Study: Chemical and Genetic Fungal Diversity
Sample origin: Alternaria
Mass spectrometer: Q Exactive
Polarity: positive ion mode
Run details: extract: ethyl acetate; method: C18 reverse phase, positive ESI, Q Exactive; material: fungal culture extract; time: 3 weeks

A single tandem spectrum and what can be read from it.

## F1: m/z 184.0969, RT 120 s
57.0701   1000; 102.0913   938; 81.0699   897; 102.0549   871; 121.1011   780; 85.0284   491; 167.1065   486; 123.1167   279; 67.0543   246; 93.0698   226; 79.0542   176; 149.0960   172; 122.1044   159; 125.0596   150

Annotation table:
F1 (184.0969): Ion formula C9H14NO3+; adduct and structure open.
Peaks:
- 57.0701 C4H9+ (C5H5NO3 lost)
- 67.0543 C5H7+ (C4H7NO3 lost)
- 79.0542 C6H7+ (C3H7NO3 lost)
- 81.0699 C6H9+ (C3H5NO3 lost)
- 85.0284 C4H5O2+ (C5H9NO lost)
- 93.0698 C7H9+ (C2H5NO3 lost)
- 102.0549 C4H8NO2+ (C5H6O lost)
- 102.0913 C5H12NO+ (C4H2O2 lost)
- 125.0596 C7H9O2+ (C2H5NO lost)
